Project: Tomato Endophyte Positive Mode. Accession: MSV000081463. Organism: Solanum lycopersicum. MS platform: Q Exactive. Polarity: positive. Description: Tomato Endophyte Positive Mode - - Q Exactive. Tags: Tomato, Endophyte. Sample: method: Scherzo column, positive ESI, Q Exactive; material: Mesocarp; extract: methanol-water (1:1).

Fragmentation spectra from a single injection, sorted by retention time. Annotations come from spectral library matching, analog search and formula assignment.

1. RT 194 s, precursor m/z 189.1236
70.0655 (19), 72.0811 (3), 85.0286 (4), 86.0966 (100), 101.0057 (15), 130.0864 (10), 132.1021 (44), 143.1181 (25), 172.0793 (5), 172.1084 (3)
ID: Likely formula C8H16N2O3 ([M+H]+, ion C8H17N2O3+). Likely class: Carboxylic acids and derivatives.
Peaks: 143.1181 C7H15N2O+ (loss of CH2O2); 132.1021 C6H14NO2+ (loss of C2H3NO); 130.0864 C6H12NO2+ (loss of C2H5NO); 86.0966 C5H12N+; 70.0655 C4H8N+
Structure candidates for C8H16N2O3 [M+H]+, most likely first: Gly-Leu, CC(C)CC(NC(=O)CN)C(=O)O 13%; Gly-Ile, CCC(C)C(NC(=O)CN)C(=O)O 6%; something else 81%

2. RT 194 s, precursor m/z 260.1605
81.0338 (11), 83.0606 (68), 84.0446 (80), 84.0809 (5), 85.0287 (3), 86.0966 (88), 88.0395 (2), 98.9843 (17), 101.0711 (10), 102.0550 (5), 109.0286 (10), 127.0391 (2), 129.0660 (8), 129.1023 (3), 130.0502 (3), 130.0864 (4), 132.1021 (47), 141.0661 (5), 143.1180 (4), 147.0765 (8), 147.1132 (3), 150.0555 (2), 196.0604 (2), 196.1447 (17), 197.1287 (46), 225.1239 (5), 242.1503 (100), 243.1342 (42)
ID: Likely formula C11H21N3O4 ([M+H]+, ion C11H22N3O4+). Likely class: Carboxylic acids and derivatives.
Peaks: 243.1342 C11H19N2O4+ (loss of NH3); 242.1503 C11H20N3O3+ (loss of H2O); 225.1239 C11H17N2O3+ (loss of H2O + NH3); 197.1287 C10H17N2O2+ (loss of CH5NO2); 196.1447 C10H18N3O+ (loss of CH2O2 + H2O); 147.0765 C5H11N2O3+; 141.0661 C6H9N2O2+; 132.1021 C6H14NO2+; 130.0864 C6H12NO2+; 129.0660 C5H9N2O2+; 109.0286 C6H5O2+; 102.0550 C4H8NO2+; 101.0711 C4H9N2O+; 86.0966 C5H12N+; 84.0809 C5H10N+; 84.0446 C4H6NO+; 83.0606 C4H7N2+; 81.0338 C5H5O+
Structure candidates for C11H21N3O4 [M+H]+, most likely first: Gln-Ile, CCC(C)C(NC(=O)C(N)CCC(N)=O)C(=O)O 10%; Gln-Leu, CC(C)CC(NC(=O)C(N)CCC(N)=O)C(=O)O 6%; something else 84%

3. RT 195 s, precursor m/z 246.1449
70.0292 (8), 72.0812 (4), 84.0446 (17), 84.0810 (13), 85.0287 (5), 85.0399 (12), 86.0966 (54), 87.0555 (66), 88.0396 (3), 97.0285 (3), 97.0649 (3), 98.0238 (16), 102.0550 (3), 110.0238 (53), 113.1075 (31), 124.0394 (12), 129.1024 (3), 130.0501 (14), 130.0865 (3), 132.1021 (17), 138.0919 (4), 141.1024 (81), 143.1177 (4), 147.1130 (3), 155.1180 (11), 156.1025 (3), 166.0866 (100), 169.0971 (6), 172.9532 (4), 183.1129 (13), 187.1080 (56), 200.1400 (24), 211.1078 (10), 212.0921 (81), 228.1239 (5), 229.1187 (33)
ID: Likely formula C10H19N3O4 ([M+H]+, ion C10H20N3O4+). Likely class: Carboxylic acids and derivatives.
Peaks: 229.1187 C10H17N2O4+ (loss of NH3); 211.1078 C10H15N2O3+ (loss of H2O + NH3); 200.1400 C9H18N3O2+ (loss of CH2O2); 187.1080 C8H15N2O3+ (loss of C2H5NO); 183.1129 C9H15N2O2+ (loss of CH5NO2); 169.0971 C8H13N2O2+ (loss of C2H7NO2); 166.0866 C9H12NO2+ (loss of CH8N2O2); 155.1180 C8H15N2O+ (loss of C2H5NO3); 141.1024 C7H13N2O+; 132.1021 C6H14NO2+; 130.0501 C5H8NO3+; 124.0394 C6H6NO2+; 113.1075 C6H13N2+; 110.0238 C5H4NO2+; 98.0238 C4H4NO2+; 87.0555 C3H7N2O+; 86.0966 C5H12N+; 85.0399 C3H5N2O+; 85.0287 C4H5O2+; 84.0810 C5H10N+; 84.0446 C4H6NO+; 70.0292 C3H4NO+
Structure candidates for C10H19N3O4 [M+H]+, most likely first: Asparaginyl-Isoleucine, CCC(C)C(NC(=O)C(N)CC(N)=O)C(=O)O 18%; Asn-Leu, CC(C)CC(NC(=O)C(N)CC(N)=O)C(=O)O 4%; something else 78%

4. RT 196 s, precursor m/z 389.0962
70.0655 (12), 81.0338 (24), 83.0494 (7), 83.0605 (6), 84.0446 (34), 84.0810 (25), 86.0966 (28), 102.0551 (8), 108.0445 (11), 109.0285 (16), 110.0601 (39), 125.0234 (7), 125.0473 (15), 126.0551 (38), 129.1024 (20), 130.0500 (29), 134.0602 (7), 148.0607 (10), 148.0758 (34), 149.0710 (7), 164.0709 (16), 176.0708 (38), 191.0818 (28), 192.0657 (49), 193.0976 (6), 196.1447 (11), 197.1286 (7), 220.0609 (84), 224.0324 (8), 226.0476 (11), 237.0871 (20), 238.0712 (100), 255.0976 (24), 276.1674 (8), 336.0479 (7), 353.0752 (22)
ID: Likely formula C11H21N2O11P ([M+H]+, ion C11H22N2O11P+).
Peaks: 353.0752 C11H18N2O9P+ (loss of 2 H2O); 336.0479 C11H15NO9P+ (loss of 2 H2O + NH3); 226.0476 C6H13NO6P+; 224.0324 C6H11NO6P+; 197.1286 C10H17N2O2+; 193.0976 C10H13N2O2+; 192.0657 C10H10NO3+; 191.0818 C10H11N2O2+; 176.0708 C10H10NO2+; 164.0709 C9H10NO2+; 149.0710 C8H9N2O+; 148.0758 C9H10NO+; 148.0607 C5H10NO4+; 134.0602 C8H8NO+; 130.0500 C5H8NO3+; 129.1024 C6H13N2O+; 126.0551 C6H8NO2+; 125.0234 C6H5O3+; 110.0601 C6H8NO+; 109.0285 C6H5O2+; 108.0445 C6H6NO+; 102.0551 C4H8NO2+; 86.0966 C5H12N+; 84.0810 C5H10N+; 84.0446 C4H6NO+; 83.0605 C4H7N2+; 83.0494 C5H7O+; 81.0338 C5H5O+; 70.0655 C4H8N+
Structure candidates for C11H21N2O11P [M+H]+, most likely first: NC(=O)CCC(NCC(=O)C(O)C(O)C(O)COP(=O)(O)O)C(=O)O (in silico) 11%; NC(=O)CCC(N)C(=O)OCC(=O)C(O)C(O)C(O)COP(=O)(O)O 4%; something else 85%

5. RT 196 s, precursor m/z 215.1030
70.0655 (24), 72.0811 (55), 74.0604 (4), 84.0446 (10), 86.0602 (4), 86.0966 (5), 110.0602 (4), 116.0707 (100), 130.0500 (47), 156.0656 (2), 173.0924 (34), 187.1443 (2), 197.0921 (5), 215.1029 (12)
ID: Ion formula C9H15N2O4+; adduct and structure open. Likely class: Carboxylic acids and derivatives.
Peaks: 215.1029 C9H15N2O4+ (precursor); 197.0921 C9H13N2O3+ (loss of H2O); 173.0924 C7H13N2O3+ (loss of C2H2O); 130.0500 C5H8NO3+ (loss of C4H7NO); 116.0707 C5H10NO2+ (loss of C4H5NO2); 86.0966 C5H12N+; 86.0602 C4H8NO+; 84.0446 C4H6NO+; 72.0811 C4H10N+; 70.0655 C4H8N+

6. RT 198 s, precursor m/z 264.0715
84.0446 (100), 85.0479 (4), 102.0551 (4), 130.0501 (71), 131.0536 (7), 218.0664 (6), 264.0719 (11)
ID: Likely formula C9H13NO8 ([M+H]+, ion C9H14NO8+). Likely class: Carboxylic acids and derivatives.
Peaks: 264.0719 C9H14NO8+ (precursor); 218.0664 C8H12NO6+ (loss of CH2O2); 130.0501 C5H8NO3+; 84.0446 C4H6NO+

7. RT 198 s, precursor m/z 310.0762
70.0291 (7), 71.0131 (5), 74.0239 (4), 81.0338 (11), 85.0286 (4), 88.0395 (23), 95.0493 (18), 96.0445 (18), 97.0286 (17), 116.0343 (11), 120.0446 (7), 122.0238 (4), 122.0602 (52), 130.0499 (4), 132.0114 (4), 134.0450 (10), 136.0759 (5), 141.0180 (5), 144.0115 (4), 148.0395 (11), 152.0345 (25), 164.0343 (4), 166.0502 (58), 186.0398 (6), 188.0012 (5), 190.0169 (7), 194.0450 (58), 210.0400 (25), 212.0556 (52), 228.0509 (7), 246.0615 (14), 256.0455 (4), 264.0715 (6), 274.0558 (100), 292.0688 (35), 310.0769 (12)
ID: Tentative composition C10H16NO10+.
Peaks: 310.0769 C10H16NO10+ (precursor); 274.0558 C10H12NO8+ (loss of 2 H2O); 264.0715 C9H14NO8+ (loss of CH2O2); 246.0615 C9H12NO7+ (loss of CH2O2 + H2O); 228.0509 C9H10NO6+ (loss of CH6O4); 212.0556 C9H10NO5+ (loss of CH6O5); 210.0400 C9H8NO5+; 194.0450 C9H8NO4+; 186.0398 C7H8NO5+; 166.0502 C8H8NO3+; 152.0345 C7H6NO3+; 148.0395 C8H6NO2+; 141.0180 C6H5O4+; 136.0759 C8H10NO+; 134.0450 C4H8NO4+; 122.0602 C7H8NO+; 122.0238 C6H4NO2+; 120.0446 C7H6NO+; 116.0343 C4H6NO3+; 97.0286 C5H5O2+; 96.0445 C5H6NO+; 95.0493 C6H7O+; 88.0395 C3H6NO2+; 81.0338 C5H5O+; 74.0239 C2H4NO2+; 71.0131 C3H3O2+; 70.0291 C3H4NO+

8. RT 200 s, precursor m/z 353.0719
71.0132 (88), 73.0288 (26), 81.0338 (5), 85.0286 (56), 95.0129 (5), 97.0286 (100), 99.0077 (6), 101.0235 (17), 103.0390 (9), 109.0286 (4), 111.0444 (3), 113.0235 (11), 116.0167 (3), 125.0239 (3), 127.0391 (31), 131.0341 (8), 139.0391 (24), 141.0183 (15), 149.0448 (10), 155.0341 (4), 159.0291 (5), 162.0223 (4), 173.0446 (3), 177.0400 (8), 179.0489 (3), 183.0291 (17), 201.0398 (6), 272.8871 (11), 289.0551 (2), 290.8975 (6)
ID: Ion formula C12H17O12+; adduct and structure open.
Peaks: 201.0398 C8H9O6+; 183.0291 C8H7O5+; 177.0400 C6H9O6+; 159.0291 C6H7O5+; 149.0448 C5H9O5+; 141.0183 C6H5O4+; 139.0391 C7H7O3+; 131.0341 C5H7O4+; 127.0391 C6H7O3+; 113.0235 C5H5O3+; 109.0286 C6H5O2+; 103.0390 C4H7O3+; 101.0235 C4H5O3+; 99.0077 C4H3O3+; 97.0286 C5H5O2+; 95.0129 C5H3O2+; 85.0286 C4H5O2+; 81.0338 C5H5O+; 73.0288 C3H5O2+; 71.0132 C3H3O2+

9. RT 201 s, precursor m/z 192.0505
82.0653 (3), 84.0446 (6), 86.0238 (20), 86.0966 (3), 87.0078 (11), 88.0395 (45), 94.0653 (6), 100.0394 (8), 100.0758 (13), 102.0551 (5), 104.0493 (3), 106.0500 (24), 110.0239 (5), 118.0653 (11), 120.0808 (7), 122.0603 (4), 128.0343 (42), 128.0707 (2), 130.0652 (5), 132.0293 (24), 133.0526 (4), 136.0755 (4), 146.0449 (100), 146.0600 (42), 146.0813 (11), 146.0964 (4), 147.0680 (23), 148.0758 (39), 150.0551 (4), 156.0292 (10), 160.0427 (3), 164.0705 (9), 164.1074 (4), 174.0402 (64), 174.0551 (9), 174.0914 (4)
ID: Likely formula C6H9NO6 ([M+H]+, ion C6H10NO6+). Likely class: Carboxylic acids and derivatives.
Peaks: 174.0402 C6H8NO5+ (loss of H2O); 156.0292 C6H6NO4+ (loss of 2 H2O); 146.0449 C5H8NO4+ (loss of CH2O2); 132.0293 C4H6NO4+ (loss of C2H4O2); 128.0343 C5H6NO3+ (loss of CH2O2 + H2O); 110.0239 C5H4NO2+ (loss of CH6O4); 106.0500 C3H8NO3+ (loss of C3H2O3); 102.0551 C4H8NO2+ (loss of C2H2O4); 100.0394 C4H6NO2+ (loss of C2H4O4); 88.0395 C3H6NO2+; 87.0078 C3H3O3+; 86.0238 C3H4NO2+; 84.0446 C4H6NO+
Structure candidates for C6H9NO6 [M+H]+, most likely first: 2-amino-3-(2-carboxyacetyl)oxypropanoic acid, NC(COC(=O)CC(=O)O)C(=O)O 15%; O=C(O)CC(=O)NC(CO)C(=O)O (in silico) 7%; something else 78%

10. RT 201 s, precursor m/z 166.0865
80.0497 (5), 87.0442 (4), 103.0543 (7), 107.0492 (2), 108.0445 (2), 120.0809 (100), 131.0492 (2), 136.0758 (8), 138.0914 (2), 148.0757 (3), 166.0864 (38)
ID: Neutral formula C9H11NO2 ([M+H]+); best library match Phenylalanine, SMILES c1ccccc1CC(N)C(=O)O. Belongs to Organic acids and derivatives > Carboxylic acids and derivatives.
Peaks: 166.0864 C9H12NO2+ (precursor); 131.0492 C9H7O+ (loss of H2O + NH3); 120.0809 C8H10N+ (loss of CH2O2); 107.0492 C7H7O+ (loss of C2H5NO); 103.0543 C8H7+ (loss of CH5NO2)

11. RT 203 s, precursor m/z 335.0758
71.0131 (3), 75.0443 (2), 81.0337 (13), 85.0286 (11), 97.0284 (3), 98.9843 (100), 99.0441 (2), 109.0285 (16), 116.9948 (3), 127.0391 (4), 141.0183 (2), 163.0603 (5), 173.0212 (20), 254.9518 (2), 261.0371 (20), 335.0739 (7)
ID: Likely formula C9H19O11P ([M+H]+, ion C9H20O11P+). Likely class: Glycerophospholipids.
Peaks: 335.0739 C9H20O11P+ (precursor); 261.0371 C6H14O9P+ (loss of C3H6O2); 173.0212 C3H10O6P+; 163.0603 C6H11O5+; 109.0285 C6H5O2+; 98.9843 H4O4P+; 85.0286 C4H5O2+; 81.0337 C5H5O+
Structure candidates for C9H19O11P [M+H]+, most likely first: Glycerylphosphoinositol, O=P(O)(OCC(O)CO)OC1C(O)C(O)C(O)C(O)C1O 39%; O=P(O)(OCC(O)CO)OC1OC(CO)C(O)C(O)C1O 4%; O=P(O)(OC(CO)CO)OC1C(O)C(O)C(O)C(O)C1O (in silico) 3%; something else 54%

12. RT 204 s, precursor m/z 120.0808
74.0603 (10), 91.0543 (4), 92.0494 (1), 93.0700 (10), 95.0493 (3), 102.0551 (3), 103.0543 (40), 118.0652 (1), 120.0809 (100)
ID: Ion formula C8H10N+; adduct and structure open.
Peaks: 120.0809 C8H10N+ (precursor); 103.0543 C8H7+ (loss of NH3); 93.0700 C7H9+ (loss of HCN); 91.0543 C7H7+ (loss of CH3N)

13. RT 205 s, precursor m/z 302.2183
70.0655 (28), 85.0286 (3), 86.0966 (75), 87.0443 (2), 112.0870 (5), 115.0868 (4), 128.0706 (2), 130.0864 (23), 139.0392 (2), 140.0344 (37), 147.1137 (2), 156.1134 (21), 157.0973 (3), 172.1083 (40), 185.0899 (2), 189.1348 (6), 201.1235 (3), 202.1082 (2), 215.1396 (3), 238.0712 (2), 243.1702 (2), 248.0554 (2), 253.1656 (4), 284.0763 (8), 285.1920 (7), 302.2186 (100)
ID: Likely formula C13H27N5O3 ([M+H]+, ion C13H28N5O3+). Likely class: Carboxylic acids and derivatives.
Peaks: 302.2186 C13H28N5O3+ (precursor); 285.1920 C13H25N4O3+ (loss of NH3); 253.1656 C12H21N4O2+ (loss of CH7NO); 215.1396 C10H19N2O3+ (loss of C3H9N3); 189.1348 C7H17N4O2+; 172.1083 C7H14N3O2+; 157.0973 C7H13N2O2+; 156.1134 C7H14N3O+; 140.0344 C6H6NO3+; 130.0864 C6H12NO2+; 115.0868 C5H11N2O+; 112.0870 C5H10N3+; 86.0966 C5H12N+; 70.0655 C4H8N+

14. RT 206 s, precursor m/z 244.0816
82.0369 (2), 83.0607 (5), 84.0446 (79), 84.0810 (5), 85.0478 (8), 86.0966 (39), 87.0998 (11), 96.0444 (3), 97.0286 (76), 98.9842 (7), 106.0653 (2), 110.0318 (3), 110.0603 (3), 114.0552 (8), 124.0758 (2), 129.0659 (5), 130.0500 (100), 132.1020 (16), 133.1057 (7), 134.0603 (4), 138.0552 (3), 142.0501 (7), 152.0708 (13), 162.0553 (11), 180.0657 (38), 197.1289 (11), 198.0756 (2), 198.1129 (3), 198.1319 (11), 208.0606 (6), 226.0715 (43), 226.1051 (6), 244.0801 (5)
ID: Likely formula C10H13NO6 ([M+H]+, ion C10H14NO6+). Likely class: Carboxylic acids and derivatives.
Peaks: 244.0801 C10H14NO6+ (precursor); 226.0715 C10H12NO5+ (loss of H2O); 208.0606 C10H10NO4+ (loss of 2 H2O); 180.0657 C9H10NO3+ (loss of CH2O2 + H2O); 162.0553 C9H8NO2+ (loss of CH6O4); 152.0708 C8H10NO2+ (loss of C2H4O4); 142.0501 C6H8NO3+; 134.0603 C8H8NO+; 130.0500 C5H8NO3+; 114.0552 C5H8NO2+; 97.0286 C5H5O2+; 84.0810 C5H10N+; 84.0446 C4H6NO+

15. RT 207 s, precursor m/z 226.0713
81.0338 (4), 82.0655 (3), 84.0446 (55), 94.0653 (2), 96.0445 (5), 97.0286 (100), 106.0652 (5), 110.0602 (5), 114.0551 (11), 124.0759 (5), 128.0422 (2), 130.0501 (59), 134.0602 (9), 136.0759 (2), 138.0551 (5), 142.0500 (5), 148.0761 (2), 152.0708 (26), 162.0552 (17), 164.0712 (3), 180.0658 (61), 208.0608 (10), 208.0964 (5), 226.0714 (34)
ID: Ion formula C10H12NO5+; adduct and structure open. Likely class: Carboxylic acids and derivatives.
Peaks: 226.0714 C10H12NO5+ (precursor); 208.0608 C10H10NO4+ (loss of H2O); 180.0658 C9H10NO3+ (loss of CH2O2); 162.0552 C9H8NO2+ (loss of CH2O2 + H2O); 152.0708 C8H10NO2+ (loss of C2H2O3); 142.0500 C6H8NO3+ (loss of C4H4O2); 138.0551 C7H8NO2+ (loss of C3H4O3); 134.0602 C8H8NO+ (loss of C2H4O4); 130.0501 C5H8NO3+ (loss of C5H4O2); 124.0759 C7H10NO+; 114.0551 C5H8NO2+; 110.0602 C6H8NO+; 106.0652 C7H8N+; 97.0286 C5H5O2+; 96.0445 C5H6NO+; 84.0446 C4H6NO+

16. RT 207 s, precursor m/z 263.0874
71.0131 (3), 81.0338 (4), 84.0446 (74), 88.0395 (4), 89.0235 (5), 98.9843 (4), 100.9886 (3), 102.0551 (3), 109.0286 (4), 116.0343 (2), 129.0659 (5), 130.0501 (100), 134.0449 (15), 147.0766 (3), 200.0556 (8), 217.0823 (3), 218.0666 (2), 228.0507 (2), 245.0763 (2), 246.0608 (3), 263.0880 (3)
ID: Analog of .gamma.-Glutamyl-L-glutamic Acid (NC(CCC(=O)NC(CCC(=O)O)C(=O)O)C(=O)O); mass difference -14.0157, -CH2. So [M+H]+ of C9H14N2O7. Suggests one CH2 fewer (demethylated form or lower homolog). The formula is firmer than the structure.
Peaks: 263.0880 C9H15N2O7+ (precursor); 246.0608 C9H12NO7+ (loss of NH3); 245.0763 C9H13N2O6+ (loss of H2O); 228.0507 C9H10NO6+ (loss of H2O + NH3); 200.0556 C8H10NO5+ (loss of CH5NO2); 147.0766 C5H11N2O3+; 134.0449 C4H8NO4+; 130.0501 C5H8NO3+; 116.0343 C4H6NO3+; 109.0286 C6H5O2+; 102.0551 C4H8NO2+; 88.0395 C3H6NO2+; 84.0446 C4H6NO+; 71.0131 C3H3O2+

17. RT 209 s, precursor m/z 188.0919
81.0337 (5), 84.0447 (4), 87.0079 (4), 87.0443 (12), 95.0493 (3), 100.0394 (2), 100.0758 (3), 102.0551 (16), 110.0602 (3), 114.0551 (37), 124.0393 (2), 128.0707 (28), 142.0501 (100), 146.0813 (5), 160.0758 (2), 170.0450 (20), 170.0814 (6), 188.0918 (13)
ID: Ion formula C8H14NO4+; adduct and structure open.
Peaks: 188.0918 C8H14NO4+ (precursor); 170.0814 C8H12NO3+ (loss of H2O); 146.0813 C6H12NO3+ (loss of C2H2O); 142.0501 C6H8NO3+ (loss of C2H6O); 128.0707 C6H10NO2+ (loss of C2H4O2); 114.0551 C5H8NO2+ (loss of C3H6O2); 102.0551 C4H8NO2+ (loss of C4H6O2); 87.0443 C4H7O2+; 84.0447 C4H6NO+; 81.0337 C5H5O+

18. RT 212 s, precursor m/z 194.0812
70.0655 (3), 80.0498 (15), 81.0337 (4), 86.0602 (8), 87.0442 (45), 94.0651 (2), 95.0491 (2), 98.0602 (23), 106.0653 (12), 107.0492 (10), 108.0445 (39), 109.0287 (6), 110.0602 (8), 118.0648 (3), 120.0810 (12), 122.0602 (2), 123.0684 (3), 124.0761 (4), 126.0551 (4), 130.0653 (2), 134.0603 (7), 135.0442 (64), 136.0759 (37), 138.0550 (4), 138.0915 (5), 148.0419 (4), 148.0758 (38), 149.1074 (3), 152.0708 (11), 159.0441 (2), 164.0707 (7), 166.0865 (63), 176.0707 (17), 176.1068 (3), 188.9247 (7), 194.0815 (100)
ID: Ion formula C10H12NO3+; adduct and structure open.
Peaks: 194.0815 C10H12NO3+ (precursor); 176.0707 C10H10NO2+ (loss of H2O); 166.0865 C9H12NO2+ (loss of CO); 164.0707 C9H10NO2+ (loss of CH2O); 152.0708 C8H10NO2+ (loss of C2H2O); 148.0758 C9H10NO+ (loss of CH2O2); 138.0915 C8H12NO+ (loss of C2O2); 138.0550 C7H8NO2+ (loss of C3H4O); 136.0759 C8H10NO+ (loss of C2H2O2); 135.0442 C8H7O2+ (loss of C2H5NO); 134.0603 C8H8NO+ (loss of C2H4O2); 126.0551 C6H8NO2+ (loss of C4H4O); 124.0761 C7H10NO+ (loss of C3H2O2); 120.0810 C8H10N+ (loss of C2H2O3); 118.0648 C8H8N+ (loss of C2H4O3); 110.0602 C6H8NO+ (loss of C4H4O2); 109.0287 C6H5O2+ (loss of C4H7NO); 108.0445 C6H6NO+ (loss of C4H6O2); 107.0492 C7H7O+ (loss of C3H5NO2); 106.0653 C7H8N+ (loss of C3H4O3); 98.0602 C5H8NO+ (loss of C5H4O2); 87.0442 C4H7O2+; 86.0602 C4H8NO+; 81.0337 C5H5O+; 80.0498 C5H6N+; 70.0655 C4H8N+
